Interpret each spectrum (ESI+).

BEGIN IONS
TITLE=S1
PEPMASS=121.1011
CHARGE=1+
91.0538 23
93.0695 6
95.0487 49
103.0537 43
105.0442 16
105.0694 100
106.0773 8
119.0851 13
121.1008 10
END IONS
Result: The ion is C9H13+. Confidence 0.99. Eluted at 12.6 min.
Peaks:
  121.1008 precursor
  105.0694 C8H9+ (CH4 lost)
  93.0695 C7H9+ (C2H4 lost)
  91.0538 C7H7+ (C2H6 lost)

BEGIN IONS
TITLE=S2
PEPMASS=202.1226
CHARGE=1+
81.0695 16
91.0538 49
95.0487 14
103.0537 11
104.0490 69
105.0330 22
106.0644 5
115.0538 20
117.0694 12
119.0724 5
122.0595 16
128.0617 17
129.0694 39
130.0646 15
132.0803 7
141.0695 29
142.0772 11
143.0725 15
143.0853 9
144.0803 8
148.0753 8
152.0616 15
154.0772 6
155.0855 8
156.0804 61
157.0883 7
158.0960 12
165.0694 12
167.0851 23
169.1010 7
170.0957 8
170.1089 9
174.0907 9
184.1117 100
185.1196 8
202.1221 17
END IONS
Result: C13H16NO+; most likely C13H15NO as [M+H]+. No structure assigned. Confidence 0.82. Eluted at 12.7 min.
Peaks:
  202.1221 precursor
  184.1117 C13H14N+ (H2O lost)
  174.0907 C11H12NO+ (C2H4 lost)
  170.0957 C12H12N+ (CH4O lost)
  167.0851 C13H11+ (H2O + NH3 lost)
  158.0960 C11H12N+ (C2H4O lost)
  156.0804 C11H10N+ (C2H6O lost)
  155.0855 C12H11+ (CH5NO lost)
  152.0616 C12H8+•
  148.0753 C9H10NO+ (C4H6 lost)
  144.0803 C10H10N+ (C3H6O lost)
  143.0853 C11H11+ (C2H5NO lost)
  143.0725 C10H9N+•
  142.0772 C11H10+•
  141.0695 C11H9+ (C2H7NO lost)
  132.0803 C9H10N+ (C4H6O lost)
  130.0646 C9H8N+ (C4H8O lost)
  129.0694 C10H9+ (C3H7NO lost)
  128.0617 C10H8+•
  122.0595 C7H8NO+ (C6H8 lost)
  117.0694 C9H9+ (C4H7NO lost)
  115.0538 C9H7+ (C4H9NO lost)
  106.0644 C7H8N+ (C6H8O lost)
  105.0330 C7H5O+ (C6H11N lost)
  104.0490 C7H6N+ (C6H10O lost)
  103.0537 C8H7+ (C5H9NO lost)
  95.0487 C6H7O+ (C7H9N lost)
  91.0538 C7H7+ (C6H9NO lost)
  81.0695 C6H9+ (C7H7NO lost)
Ranked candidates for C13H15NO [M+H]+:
  ON=C(C1=CCCCC1)c1ccccc1 (in silico), p=0.11
  (NE)-N-[(2E)-2-benzylidenecyclohexylidene]hydroxylamine, ON=C1CCCCC1=Cc1ccccc1, p=0.05
  not listed, p=0.84

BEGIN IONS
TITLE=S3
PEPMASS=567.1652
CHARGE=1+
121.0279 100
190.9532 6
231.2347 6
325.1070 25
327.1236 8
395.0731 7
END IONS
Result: Unknown. Eluted at 12.7 min.

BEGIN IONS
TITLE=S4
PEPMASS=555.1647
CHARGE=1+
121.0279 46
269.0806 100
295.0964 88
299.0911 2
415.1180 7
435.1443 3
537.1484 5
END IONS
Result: No confident match or formula. Eluted at 13.0 min.

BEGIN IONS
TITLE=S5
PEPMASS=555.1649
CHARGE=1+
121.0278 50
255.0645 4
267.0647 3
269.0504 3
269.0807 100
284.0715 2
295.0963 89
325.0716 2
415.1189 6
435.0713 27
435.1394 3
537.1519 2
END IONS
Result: Unassigned. Eluted at 13.0 min.

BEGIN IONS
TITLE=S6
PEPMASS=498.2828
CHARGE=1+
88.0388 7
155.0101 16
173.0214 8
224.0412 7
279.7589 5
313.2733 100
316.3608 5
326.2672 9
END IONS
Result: The ion is C22H45NO9P+. Likely class: Glycerophospholipids. Confidence 1.00. Eluted at 13.0 min.
Peaks:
  326.2672 C19H36NO3+ (C3H9O6P lost)
  313.2733 C19H37O3+ (C3H8NO6P lost)
  155.0101 C3H8O5P+
  88.0388 C3H6NO2+

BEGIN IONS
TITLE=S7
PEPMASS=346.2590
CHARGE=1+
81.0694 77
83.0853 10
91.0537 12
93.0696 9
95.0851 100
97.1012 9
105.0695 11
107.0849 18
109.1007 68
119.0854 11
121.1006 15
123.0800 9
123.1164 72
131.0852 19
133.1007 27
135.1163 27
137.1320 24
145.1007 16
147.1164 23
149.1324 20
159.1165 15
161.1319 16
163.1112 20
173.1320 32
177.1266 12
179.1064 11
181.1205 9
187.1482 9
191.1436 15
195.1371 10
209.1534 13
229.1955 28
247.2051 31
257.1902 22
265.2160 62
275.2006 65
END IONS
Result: C18H36NO5+; most likely C18H32O5 as [M+NH4]+. No structure assigned. Likely class: Fatty Acyls. Confidence 0.99. Eluted at 13.2 min.
Peaks:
  265.2160 C17H29O2+ (CH7NO3 lost)
  247.2051 C17H27O+ (CH9NO4 lost)
  187.1482 C14H19+ (C4H17NO5 lost)
  179.1064 C11H15O2+ (C7H21NO3 lost)
  177.1266 C12H17O+ (C6H19NO4 lost)
  173.1320 C13H17+ (C5H19NO5 lost)
  163.1112 C11H15O+ (C7H21NO4 lost)
  161.1319 C12H17+ (C6H19NO5 lost)
  159.1165 C12H15+ (C6H21NO5 lost)
  149.1324 C11H17+ (C7H19NO5 lost)
  147.1164 C11H15+ (C7H21NO5 lost)
  145.1007 C11H13+
  137.1320 C10H17+
  135.1163 C10H15+
  133.1007 C10H13+
  131.0852 C10H11+
  123.1164 C9H15+
  123.0800 C8H11O+
  121.1006 C9H13+
  119.0854 C9H11+
  109.1007 C8H13+
  107.0849 C8H11+
  105.0695 C8H9+
  97.1012 C7H13+
  95.0851 C7H11+
  93.0696 C7H9+
  91.0537 C7H7+
  83.0853 C6H11+
  81.0694 C6H9+

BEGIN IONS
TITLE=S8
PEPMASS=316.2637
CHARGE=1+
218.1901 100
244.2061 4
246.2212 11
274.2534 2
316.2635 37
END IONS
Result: The ion is C21H34NO+. Confidence 0.99. Eluted at 13.2 min.
Peaks:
  316.2635 precursor
  246.2212 C17H28N+ (C4H6O lost)
  218.1901 C15H24N+ (C6H10O lost)

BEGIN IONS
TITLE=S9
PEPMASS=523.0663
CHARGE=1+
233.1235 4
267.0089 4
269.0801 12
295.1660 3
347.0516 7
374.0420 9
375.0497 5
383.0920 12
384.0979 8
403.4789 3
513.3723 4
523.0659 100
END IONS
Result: Not annotated. Eluted at 13.3 min.

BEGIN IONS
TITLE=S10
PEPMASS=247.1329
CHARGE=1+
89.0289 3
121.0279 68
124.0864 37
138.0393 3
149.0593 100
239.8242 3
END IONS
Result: The ion is C15H19O3+. Confidence 1.00. Eluted at 13.4 min.
Peaks:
  149.0593 C9H9O2+ (C6H10O lost)
  121.0279 C7H5O2+ (C8H14O lost)

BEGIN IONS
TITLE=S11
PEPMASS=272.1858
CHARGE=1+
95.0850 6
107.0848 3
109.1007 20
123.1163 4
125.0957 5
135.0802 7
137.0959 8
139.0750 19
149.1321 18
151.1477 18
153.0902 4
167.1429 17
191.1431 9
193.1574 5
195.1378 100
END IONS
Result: C14H26NO4+; most likely C14H22O4 as [M+NH4]+. No structure assigned. Confidence 0.97. Eluted at 13.5 min.
Peaks:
  195.1378 C12H19O2+ (C2H7NO2 lost)
  193.1574 C13H21O+ (CH5NO3 lost)
  191.1431 C13H19O+ (CH7NO3 lost)
  167.1429 C11H19O+ (C3H7NO3 lost)
  151.1477 C11H19+ (C3H7NO4 lost)
  149.1321 C11H17+ (C3H9NO4 lost)
  139.0750 C8H11O2+ (C6H15NO2 lost)
  137.0959 C9H13O+ (C5H13NO3 lost)
  135.0802 C9H11O+ (C5H15NO3 lost)
  125.0957 C8H13O+ (C6H13NO3 lost)
  109.1007 C8H13+ (C6H13NO4 lost)
  95.0850 C7H11+ (C7H15NO4 lost)

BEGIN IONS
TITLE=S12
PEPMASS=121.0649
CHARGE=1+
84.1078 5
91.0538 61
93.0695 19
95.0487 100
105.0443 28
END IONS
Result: The ion is C8H9O+. May be an in-source fragment. Confidence 1.00. Eluted at 13.6 min.
Peaks:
  95.0487 C6H7O+ (C2H2 lost)
  93.0695 C7H9+ (CO lost)
  91.0538 C7H7+ (CH2O lost)

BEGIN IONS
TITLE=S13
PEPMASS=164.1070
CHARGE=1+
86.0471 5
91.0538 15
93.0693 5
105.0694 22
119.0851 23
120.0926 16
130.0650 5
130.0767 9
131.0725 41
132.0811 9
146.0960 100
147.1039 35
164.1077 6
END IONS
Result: C10H14NO+; most likely C10H13NO as [M+H]+. No structure assigned. Confidence 0.97. Eluted at 13.8 min.
Peaks:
  164.1077 precursor
  147.1039 C10H13N+•
  146.0960 C10H12N+ (H2O lost)
  132.0811 C9H10N+ (CH4O lost)
  131.0725 C9H9N+•
  130.0650 C9H8N+ (CH6O lost)
  120.0926 C9H12+•
  119.0851 C9H11+ (CH3NO lost)
  105.0694 C8H9+ (C2H5NO lost)
  93.0693 C7H9+ (C3H5NO lost)
  91.0538 C7H7+ (C3H7NO lost)
Ranked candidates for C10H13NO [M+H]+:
  (NE)-N-[(2,4,6-trimethylphenyl)methylidene]hydroxylamine, Cc1cc(C)c(C=NO)c(C)c1, p=0.26
  (NE)-N-[(2,4,5-trimethylphenyl)methylidene]hydroxylamine, Cc1cc(C)c(C=NO)cc1C, p=0.04
  not listed, p=0.70

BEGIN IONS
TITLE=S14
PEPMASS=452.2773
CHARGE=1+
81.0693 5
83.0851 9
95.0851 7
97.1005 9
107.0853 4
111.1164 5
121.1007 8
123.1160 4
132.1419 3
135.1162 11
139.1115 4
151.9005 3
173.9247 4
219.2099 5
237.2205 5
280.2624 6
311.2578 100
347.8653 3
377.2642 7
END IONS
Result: Fragments are those of a lysophosphatidylethanolamine. Mass fits LPE 16:1, C21H42NO7P, as [M+H]+. Eluted at 14.2 min.
Peaks:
  311.2578 C19H35O3+ (C2H8NO4P lost)
  280.2624 C18H34NO+ (C3H9O6P lost)
  237.2205 C16H29O+
  219.2099 C16H27+
  135.1162 C10H15+
  123.1160 C9H15+
  121.1007 C9H13+
  111.1164 C8H15+
  97.1005 C7H13+
  95.0851 C7H11+
  83.0851 C6H11+
  81.0693 C6H9+

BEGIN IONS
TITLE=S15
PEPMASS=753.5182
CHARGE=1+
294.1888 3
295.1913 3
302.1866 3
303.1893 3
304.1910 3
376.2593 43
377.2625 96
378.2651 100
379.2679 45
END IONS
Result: Not annotated. Eluted at 14.3 min.

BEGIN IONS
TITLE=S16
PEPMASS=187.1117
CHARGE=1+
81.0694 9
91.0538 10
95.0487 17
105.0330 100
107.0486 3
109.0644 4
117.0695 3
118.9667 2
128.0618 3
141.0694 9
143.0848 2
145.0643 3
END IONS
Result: The ion is C13H15O+. Confidence 1.00. Eluted at 14.3 min.
Peaks:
  141.0694 C11H9+ (C2H6O lost)
  105.0330 C7H5O+ (C6H10 lost)
  95.0487 C6H7O+ (C7H8 lost)
  91.0538 C7H7+ (C6H8O lost)
  81.0694 C6H9+ (C7H6O lost)

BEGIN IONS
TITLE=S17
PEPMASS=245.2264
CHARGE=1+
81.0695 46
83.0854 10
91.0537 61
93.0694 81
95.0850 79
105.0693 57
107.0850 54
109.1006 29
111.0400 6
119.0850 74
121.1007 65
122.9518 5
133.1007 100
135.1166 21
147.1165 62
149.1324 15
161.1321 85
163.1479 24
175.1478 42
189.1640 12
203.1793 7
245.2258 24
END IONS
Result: The ion is C18H29+. Confidence 1.00. Eluted at 14.5 min.
Peaks:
  245.2258 precursor
  203.1793 C15H23+ (C3H6 lost)
  189.1640 C14H21+ (C4H8 lost)
  175.1478 C13H19+ (C5H10 lost)
  163.1479 C12H19+ (C6H10 lost)
  161.1321 C12H17+ (C6H12 lost)
  149.1324 C11H17+ (C7H12 lost)
  147.1165 C11H15+ (C7H14 lost)
  135.1166 C10H15+ (C8H14 lost)
  133.1007 C10H13+ (C8H16 lost)
  121.1007 C9H13+ (C9H16 lost)
  119.0850 C9H11+ (C9H18 lost)
  109.1006 C8H13+ (C10H16 lost)
  107.0850 C8H11+ (C10H18 lost)
  105.0693 C8H9+ (C10H20 lost)
  95.0850 C7H11+ (C11H18 lost)
  93.0694 C7H9+ (C11H20 lost)
  91.0537 C7H7+ (C11H22 lost)
  83.0854 C6H11+ (C12H18 lost)
  81.0695 C6H9+ (C12H20 lost)

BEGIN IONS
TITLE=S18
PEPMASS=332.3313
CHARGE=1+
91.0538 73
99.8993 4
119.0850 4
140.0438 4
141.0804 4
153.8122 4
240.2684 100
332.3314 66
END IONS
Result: The ion is C23H42N+. Likely class: Benzene and substituted derivatives. Confidence 1.00. Eluted at 14.7 min.
Peaks:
  332.3314 precursor
  240.2684 C16H34N+ (C7H8 lost)
  119.0850 C9H11+
  91.0538 C7H7+

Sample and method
Organism or sample type: Sorghum bicolor
Mass spectrometer: Orbitrap Fusion
Study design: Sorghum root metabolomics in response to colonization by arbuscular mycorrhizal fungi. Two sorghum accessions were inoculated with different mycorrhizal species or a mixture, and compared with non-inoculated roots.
This injection: material: root; method: HSS T3 reversed-phase LC, positive ESI, Orbitrap Fusion; strain: accession PI56
Dataset: Sorghum Root Metabolomics
Tags: Sorghum, root, plant
